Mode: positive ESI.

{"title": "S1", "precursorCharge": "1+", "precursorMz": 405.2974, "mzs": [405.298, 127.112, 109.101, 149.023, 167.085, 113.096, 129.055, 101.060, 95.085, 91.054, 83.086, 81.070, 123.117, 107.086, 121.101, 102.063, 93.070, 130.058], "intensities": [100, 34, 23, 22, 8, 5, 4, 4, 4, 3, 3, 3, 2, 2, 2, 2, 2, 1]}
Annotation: Composition C23H42NaO4+; not identified further. Another ion of the same compound would help confirm this. tR 11.0 min.
Peak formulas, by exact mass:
  81.070 C6H9+
  83.086 C6H11+
  91.054 C7H7+
  93.070 C7H9+
  95.085 C7H11+
  101.060 C5H9O2+
  107.086 C8H11+
  109.101 C8H13+
  113.096 C7H13O+
  121.101 C9H13+
  123.117 C9H15+
  127.112 C8H15O+
  129.055 C6H9O3+
  405.298 precursor

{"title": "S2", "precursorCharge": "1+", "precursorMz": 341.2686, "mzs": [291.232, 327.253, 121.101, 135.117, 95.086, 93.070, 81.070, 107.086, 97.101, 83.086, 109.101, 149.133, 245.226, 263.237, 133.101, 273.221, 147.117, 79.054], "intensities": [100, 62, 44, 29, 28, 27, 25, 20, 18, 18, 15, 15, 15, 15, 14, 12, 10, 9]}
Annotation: C20H37O4+; most likely C20H36O4 as [M+H]+. No structure assigned. tR 11.0 min.
Peak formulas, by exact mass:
  79.054 C6H7+
  81.070 C6H9+
  83.086 C6H11+
  93.070 C7H9+
  95.086 C7H11+
  97.101 C7H13+
  107.086 C8H11+
  109.101 C8H13+
  121.101 C9H13+
  133.101 C10H13+
  135.117 C10H15+
  147.117 C11H15+
  149.133 C11H17+
  245.226 C18H29+
  263.237 C18H31O+
  273.221 C19H29O+
  291.232 C19H31O2+
  327.253 C19H35O4+

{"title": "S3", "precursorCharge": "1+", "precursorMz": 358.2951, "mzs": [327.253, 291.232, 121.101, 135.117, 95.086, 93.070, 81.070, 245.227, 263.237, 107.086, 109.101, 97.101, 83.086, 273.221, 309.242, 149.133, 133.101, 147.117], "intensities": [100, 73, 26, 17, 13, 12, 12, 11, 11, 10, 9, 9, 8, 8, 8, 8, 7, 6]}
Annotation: Composition C20H40NO4+; not identified further. tR 11.0 min.
Peak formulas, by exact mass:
  81.070 C6H9+
  83.086 C6H11+
  93.070 C7H9+
  95.086 C7H11+
  97.101 C7H13+
  107.086 C8H11+
  109.101 C8H13+
  121.101 C9H13+
  133.101 C10H13+
  135.117 C10H15+
  147.117 C11H15+
  149.133 C11H17+
  245.227 C18H29+
  263.237 C18H31O+
  273.221 C19H29O+
  291.232 C19H31O2+
  309.242 C19H33O3+
  327.253 C19H35O4+

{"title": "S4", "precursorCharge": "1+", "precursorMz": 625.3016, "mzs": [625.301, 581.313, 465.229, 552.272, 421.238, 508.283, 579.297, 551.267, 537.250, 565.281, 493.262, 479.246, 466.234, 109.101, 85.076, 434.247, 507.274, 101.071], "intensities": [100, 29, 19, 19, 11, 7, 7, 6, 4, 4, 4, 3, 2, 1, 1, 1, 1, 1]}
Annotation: C36H41N4O6+; most likely C36H40N4O6 as [M+H]+. No structure assigned. Class: Tetrapyrroles and derivatives. tR 11.0 min.
Peak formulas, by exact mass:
  85.076 C4H9N2+
  101.071 C4H9N2O+
  109.101 C8H13+
  434.247 C31H32NO+
  493.262 C33H35NO3+•
  537.250 C32H33N4O4+
  552.272 C33H36N4O4+•
  565.281 C34H37N4O4+
  579.297 C35H39N4O4+
  581.313 C35H41N4O4+
  625.301 precursor
Possible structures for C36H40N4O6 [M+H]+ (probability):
  22% C=Cc1c(C)c2cc3nc(c(CC(=O)OC)c4nc(cc5[nH]c(cc1[nH]2)c(C)c5CC)C(C)=C4C(=O)O)C(CCC(=O)OC)C3C
  78% none of these

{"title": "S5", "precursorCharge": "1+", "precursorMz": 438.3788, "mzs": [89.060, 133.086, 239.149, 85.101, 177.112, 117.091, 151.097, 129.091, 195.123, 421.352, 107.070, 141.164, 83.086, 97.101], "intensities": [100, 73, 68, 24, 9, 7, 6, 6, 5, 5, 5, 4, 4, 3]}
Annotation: C23H52NO6+; most likely C23H48O6 as [M+NH4]+. No structure assigned. tR 11.1 min.
Peak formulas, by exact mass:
  85.101 C6H13+
  107.070 C4H11O3+
  117.091 C6H13O2+
  129.091 C7H13O2+
  151.097 C6H15O4+
  195.123 C8H19O5+
  239.149 C10H23O6+
  421.352 C23H49O6+
Possible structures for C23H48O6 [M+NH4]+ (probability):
  30% 2-[2-[2-[2-(2-tridecoxyethoxy)ethoxy]ethoxy]ethoxy]ethanol, CCCCCCCCCCCCCOCCOCCOCCOCCOCCO
  70% none of these

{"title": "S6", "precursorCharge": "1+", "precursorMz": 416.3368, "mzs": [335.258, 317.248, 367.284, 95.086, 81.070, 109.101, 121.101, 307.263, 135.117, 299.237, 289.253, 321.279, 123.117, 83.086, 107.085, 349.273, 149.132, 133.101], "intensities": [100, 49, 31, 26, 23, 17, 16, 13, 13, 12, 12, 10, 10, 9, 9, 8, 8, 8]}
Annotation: Composition C23H46NO5+; not identified further. tR 11.1 min.
Peak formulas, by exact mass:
  81.070 C6H9+
  83.086 C6H11+
  95.086 C7H11+
  107.085 C8H11+
  109.101 C8H13+
  121.101 C9H13+
  123.117 C9H15+
  133.101 C10H13+
  135.117 C10H15+
  149.132 C11H17+
  289.253 C20H33O+
  299.237 C21H31O+
  307.263 C20H35O2+
  317.248 C21H33O2+
  321.279 C21H37O2+
  335.258 C21H35O3+
  349.273 C22H37O3+
  367.284 C22H39O4+

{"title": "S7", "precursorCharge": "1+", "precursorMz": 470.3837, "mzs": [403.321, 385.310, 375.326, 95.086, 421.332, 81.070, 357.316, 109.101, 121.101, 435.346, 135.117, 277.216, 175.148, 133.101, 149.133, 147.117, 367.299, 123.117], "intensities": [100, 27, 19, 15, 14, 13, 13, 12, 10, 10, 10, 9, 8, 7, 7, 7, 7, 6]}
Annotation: Composition C27H52NO5+; not identified further. tR 11.1 min.
Peak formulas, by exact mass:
  81.070 C6H9+
  95.086 C7H11+
  109.101 C8H13+
  121.101 C9H13+
  123.117 C9H15+
  133.101 C10H13+
  135.117 C10H15+
  147.117 C11H15+
  149.133 C11H17+
  175.148 C13H19+
  357.316 C25H41O+
  367.299 C26H39O+
  375.326 C25H43O2+
  385.310 C26H41O2+
  403.321 C26H43O3+
  421.332 C26H45O4+
  435.346 C27H47O4+

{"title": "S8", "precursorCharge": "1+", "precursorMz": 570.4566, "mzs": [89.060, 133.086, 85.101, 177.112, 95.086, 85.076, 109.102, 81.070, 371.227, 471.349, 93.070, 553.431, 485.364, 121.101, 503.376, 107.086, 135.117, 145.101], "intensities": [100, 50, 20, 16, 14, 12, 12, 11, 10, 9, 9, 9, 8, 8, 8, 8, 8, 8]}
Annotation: C29H64NO9+; most likely C29H60O9 as [M+NH4]+. No structure assigned. tR 11.1 min.
Peak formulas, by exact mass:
  81.070 C6H9+
  85.101 C6H13+
  89.060 C4H9O2+
  93.070 C7H9+
  95.086 C7H11+
  107.086 C8H11+
  109.102 C8H13+
  121.101 C9H13+
  133.086 C6H13O3+
  135.117 C10H15+
  145.101 C11H13+
  177.112 C8H17O4+
  371.227 C16H35O9+
  553.431 C29H61O9+
Possible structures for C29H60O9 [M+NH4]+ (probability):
  30% CCCCCCCCCCCCCOCCOCCOCCOCCOCCOCCOCCOCCO
  7% CC(C)CCCCCCCCCCOCCOCCOCCOCCOCCOCCOCCOCCO
  63% none of these

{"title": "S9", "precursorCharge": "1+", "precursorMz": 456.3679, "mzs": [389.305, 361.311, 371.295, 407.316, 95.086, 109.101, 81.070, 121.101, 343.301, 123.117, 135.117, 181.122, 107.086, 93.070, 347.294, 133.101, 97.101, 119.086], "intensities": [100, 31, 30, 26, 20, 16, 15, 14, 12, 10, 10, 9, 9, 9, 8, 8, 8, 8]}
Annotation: Composition C26H50NO5+; not identified further. tR 11.2 min.
Peak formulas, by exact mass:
  81.070 C6H9+
  93.070 C7H9+
  95.086 C7H11+
  97.101 C7H13+
  107.086 C8H11+
  109.101 C8H13+
  119.086 C9H11+
  121.101 C9H13+
  123.117 C9H15+
  133.101 C10H13+
  135.117 C10H15+
  181.122 C11H17O2+
  347.294 C23H39O2+
  361.311 C24H41O2+
  371.295 C25H39O2+
  389.305 C25H41O3+
  407.316 C25H43O4+

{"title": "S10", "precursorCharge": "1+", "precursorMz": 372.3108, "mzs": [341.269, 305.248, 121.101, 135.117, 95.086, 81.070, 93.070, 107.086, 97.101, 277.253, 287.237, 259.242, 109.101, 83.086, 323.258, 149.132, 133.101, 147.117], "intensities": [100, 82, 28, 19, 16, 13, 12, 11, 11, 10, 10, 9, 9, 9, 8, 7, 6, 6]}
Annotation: Composition C21H42NO4+; not identified further. tR 11.2 min.
Peak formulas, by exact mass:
  81.070 C6H9+
  83.086 C6H11+
  93.070 C7H9+
  95.086 C7H11+
  97.101 C7H13+
  107.086 C8H11+
  109.101 C8H13+
  121.101 C9H13+
  133.101 C10H13+
  135.117 C10H15+
  147.117 C11H15+
  149.132 C11H17+
  259.242 C19H31+
  277.253 C19H33O+
  287.237 C20H31O+
  305.248 C20H33O2+
  323.258 C20H35O3+
  341.269 C20H37O4+

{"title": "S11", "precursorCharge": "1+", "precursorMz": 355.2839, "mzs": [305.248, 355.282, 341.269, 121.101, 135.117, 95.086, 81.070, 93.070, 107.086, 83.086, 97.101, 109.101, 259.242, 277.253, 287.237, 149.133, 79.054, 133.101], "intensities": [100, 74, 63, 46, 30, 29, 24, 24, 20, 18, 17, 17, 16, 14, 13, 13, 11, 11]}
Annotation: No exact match. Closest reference: 11-deoxy Prostaglandin F1-beta, CCCCCC(O)C=CC1CCC(O)C1CCCCCCC(=O)O ([M+H]+ 341.2686), shifted by +14.0157 (+CH2). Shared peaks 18, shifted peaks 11. So [M+H]+ of C21H38O4. The scaffold is a hypothesis. tR 11.2 min.
Peak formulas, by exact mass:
  79.054 C6H7+
  81.070 C6H9+
  83.086 C6H11+
  93.070 C7H9+
  95.086 C7H11+
  97.101 C7H13+
  107.086 C8H11+
  109.101 C8H13+
  121.101 C9H13+
  133.101 C10H13+
  135.117 C10H15+
  149.133 C11H17+
  287.237 C20H31O+
  305.248 C20H33O2+
  355.282 precursor

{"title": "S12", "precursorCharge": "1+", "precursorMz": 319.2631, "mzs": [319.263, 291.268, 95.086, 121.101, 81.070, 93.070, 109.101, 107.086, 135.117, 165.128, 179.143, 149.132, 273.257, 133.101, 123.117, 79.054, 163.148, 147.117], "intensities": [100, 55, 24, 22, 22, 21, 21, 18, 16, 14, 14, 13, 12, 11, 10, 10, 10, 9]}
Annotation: Composition C21H35O2+; not identified further. tR 11.2 min.
Peak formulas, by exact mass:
  79.054 C6H7+
  81.070 C6H9+
  93.070 C7H9+
  95.086 C7H11+
  107.086 C8H11+
  109.101 C8H13+
  121.101 C9H13+
  123.117 C9H15+
  133.101 C10H13+
  135.117 C10H15+
  147.117 C11H15+
  149.132 C11H17+
  163.148 C12H19+
  165.128 C11H17O+
  179.143 C12H19O+
  273.257 C20H33+
  291.268 C20H35O+
  319.263 precursor

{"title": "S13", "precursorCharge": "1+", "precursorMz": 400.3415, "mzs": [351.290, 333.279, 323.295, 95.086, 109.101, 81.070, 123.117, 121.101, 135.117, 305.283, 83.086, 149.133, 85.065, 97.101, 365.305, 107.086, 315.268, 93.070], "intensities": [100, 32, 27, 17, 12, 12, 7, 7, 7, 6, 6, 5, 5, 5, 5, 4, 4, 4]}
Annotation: Composition C23H46NO4+; not identified further. tR 11.2 min.
Peak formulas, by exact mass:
  81.070 C6H9+
  83.086 C6H11+
  85.065 C5H9O+
  95.086 C7H11+
  97.101 C7H13+
  107.086 C8H11+
  109.101 C8H13+
  121.101 C9H13+
  123.117 C9H15+
  135.117 C10H15+
  149.133 C11H17+
  305.283 C21H37O+
  323.295 C21H39O2+
  333.279 C22H37O2+
  351.290 C22H39O3+
  365.305 C23H41O3+

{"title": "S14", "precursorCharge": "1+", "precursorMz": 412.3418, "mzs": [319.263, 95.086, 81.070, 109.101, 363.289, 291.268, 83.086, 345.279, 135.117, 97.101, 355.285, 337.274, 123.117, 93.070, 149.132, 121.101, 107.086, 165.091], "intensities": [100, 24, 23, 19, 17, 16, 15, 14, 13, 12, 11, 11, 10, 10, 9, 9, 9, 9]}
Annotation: Best ion formula, uncertain: C24H46NO4+. tR 11.2 min.
Peak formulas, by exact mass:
  81.070 C6H9+
  83.086 C6H11+
  93.070 C7H9+
  95.086 C7H11+
  97.101 C7H13+
  107.086 C8H11+
  109.101 C8H13+
  121.101 C9H13+
  123.117 C9H15+
  135.117 C10H15+
  149.132 C11H17+
  165.091 C10H13O2+
  291.268 C20H35O+
  319.263 C21H35O2+
  337.274 C21H37O3+
  345.279 C23H37O2+
  355.285 C21H39O4+
  363.289 C23H39O3+

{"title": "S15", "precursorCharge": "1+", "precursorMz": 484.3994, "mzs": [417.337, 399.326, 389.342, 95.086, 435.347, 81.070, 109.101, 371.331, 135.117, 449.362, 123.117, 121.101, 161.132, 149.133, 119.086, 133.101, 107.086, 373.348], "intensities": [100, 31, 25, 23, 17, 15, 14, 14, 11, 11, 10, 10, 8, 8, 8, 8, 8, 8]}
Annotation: Composition C28H54NO5+; not identified further. tR 11.3 min.
Peak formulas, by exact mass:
  81.070 C6H9+
  95.086 C7H11+
  107.086 C8H11+
  109.101 C8H13+
  119.086 C9H11+
  121.101 C9H13+
  123.117 C9H15+
  133.101 C10H13+
  135.117 C10H15+
  149.133 C11H17+
  161.132 C12H17+
  371.331 C26H43O+
  389.342 C26H45O2+
  399.326 C27H43O2+
  417.337 C27H45O3+
  435.347 C27H47O4+
  449.362 C28H49O4+

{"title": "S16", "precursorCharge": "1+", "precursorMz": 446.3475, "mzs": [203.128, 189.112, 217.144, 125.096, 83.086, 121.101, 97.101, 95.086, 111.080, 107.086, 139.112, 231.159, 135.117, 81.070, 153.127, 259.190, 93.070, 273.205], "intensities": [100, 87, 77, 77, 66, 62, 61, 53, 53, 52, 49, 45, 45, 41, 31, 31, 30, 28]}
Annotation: C24H48NO6+; most likely C24H44O6 as [M+NH4]+. No structure assigned. tR 11.3 min.
Peak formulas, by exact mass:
  81.070 C6H9+
  83.086 C6H11+
  93.070 C7H9+
  95.086 C7H11+
  97.101 C7H13+
  107.086 C8H11+
  111.080 C7H11O+
  121.101 C9H13+
  125.096 C8H13O+
  135.117 C10H15+
  139.112 C9H15O+
  153.127 C10H17O+
  189.112 C9H17O4+
  203.128 C10H19O4+
  217.144 C11H21O4+
  231.159 C12H23O4+
  259.190 C14H27O4+
  273.205 C15H29O4+
Possible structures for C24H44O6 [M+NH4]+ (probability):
  12% O=C(O)CCCCCCCCCCCCCOC(=O)CCCCCCCCC(=O)O (in silico)
  88% none of these

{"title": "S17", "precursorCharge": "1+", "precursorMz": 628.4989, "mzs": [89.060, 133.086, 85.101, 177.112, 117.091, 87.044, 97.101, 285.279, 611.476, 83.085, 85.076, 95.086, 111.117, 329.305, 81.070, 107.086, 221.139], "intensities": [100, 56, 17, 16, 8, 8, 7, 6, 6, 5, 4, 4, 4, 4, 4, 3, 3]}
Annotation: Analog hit: Polidocanol | CCCCCCCCCCCCOCCOCCOCCOCCOCCOCCOCCOCCOCCO | [M+NH4]+ | delta +28.0313 | +C2H4. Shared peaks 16, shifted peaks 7. That gives C32H66O10 ([M+NH4]+). Likely change: C2H4 more (chain two carbons longer, or two methyls). Treat the relationship as a lead only. tR 11.3 min.
Peak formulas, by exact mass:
  83.085 C6H11+
  85.101 C6H13+
  87.044 C4H7O2+
  89.060 C4H9O2+
  97.101 C7H13+
  111.117 C8H15+
  117.091 C6H13O2+
  133.086 C6H13O3+
  177.112 C8H17O4+
  221.139 C10H21O5+
  285.279 C18H37O2+
  329.305 C20H41O3+

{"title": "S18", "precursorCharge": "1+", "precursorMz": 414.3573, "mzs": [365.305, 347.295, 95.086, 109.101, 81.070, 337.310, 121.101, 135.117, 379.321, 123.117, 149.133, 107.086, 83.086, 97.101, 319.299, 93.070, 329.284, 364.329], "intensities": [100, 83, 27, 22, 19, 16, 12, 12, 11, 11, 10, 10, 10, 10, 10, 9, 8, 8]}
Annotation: C24H48NO4+; most likely C24H44O4 as [M+NH4]+. No structure assigned. tR 11.3 min.
Peak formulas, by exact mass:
  81.070 C6H9+
  83.086 C6H11+
  93.070 C7H9+
  95.086 C7H11+
  97.101 C7H13+
  107.086 C8H11+
  109.101 C8H13+
  121.101 C9H13+
  123.117 C9H15+
  135.117 C10H15+
  149.133 C11H17+
  319.299 C22H39O+
  329.284 C23H37O+
  337.310 C22H41O2+
  347.295 C23H39O2+
  365.305 C23H41O3+
  379.321 C24H43O3+

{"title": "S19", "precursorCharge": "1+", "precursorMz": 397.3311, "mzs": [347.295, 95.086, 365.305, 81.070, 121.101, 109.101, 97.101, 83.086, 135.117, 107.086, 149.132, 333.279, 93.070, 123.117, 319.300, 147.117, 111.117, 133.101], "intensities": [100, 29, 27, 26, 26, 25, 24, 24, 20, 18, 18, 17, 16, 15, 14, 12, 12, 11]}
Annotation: Composition C24H45O4+; not identified further. tR 11.3 min.
Peak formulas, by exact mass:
  81.070 C6H9+
  83.086 C6H11+
  93.070 C7H9+
  95.086 C7H11+
  97.101 C7H13+
  107.086 C8H11+
  109.101 C8H13+
  111.117 C8H15+
  121.101 C9H13+
  123.117 C9H15+
  133.101 C10H13+
  135.117 C10H15+
  147.117 C11H15+
  149.132 C11H17+
  319.300 C22H39O+
  333.279 C22H37O2+
  347.295 C23H39O2+
  365.305 C23H41O3+

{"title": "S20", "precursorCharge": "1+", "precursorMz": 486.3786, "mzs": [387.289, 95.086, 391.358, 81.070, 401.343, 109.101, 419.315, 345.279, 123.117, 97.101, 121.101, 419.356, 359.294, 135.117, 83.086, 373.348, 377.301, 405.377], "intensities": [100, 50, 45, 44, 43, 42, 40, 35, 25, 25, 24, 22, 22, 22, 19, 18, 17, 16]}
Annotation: C27H52NO6+; most likely C27H48O6 as [M+NH4]+. No structure assigned. tR 11.4 min.
Peak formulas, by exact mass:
  81.070 C6H9+
  83.086 C6H11+
  95.086 C7H11+
  97.101 C7H13+
  109.101 C8H13+
  121.101 C9H13+
  123.117 C9H15+
  135.117 C10H15+
  359.294 C24H39O2+
  387.289 C25H39O3+
  391.358 C26H47O2+
  419.315 C26H43O4+

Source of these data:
Source given for the study: environmental samples
MS platform: Q Exactive
This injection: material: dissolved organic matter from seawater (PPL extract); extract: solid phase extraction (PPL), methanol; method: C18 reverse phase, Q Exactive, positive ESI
Title: Lab ETNP 2017 and 2018
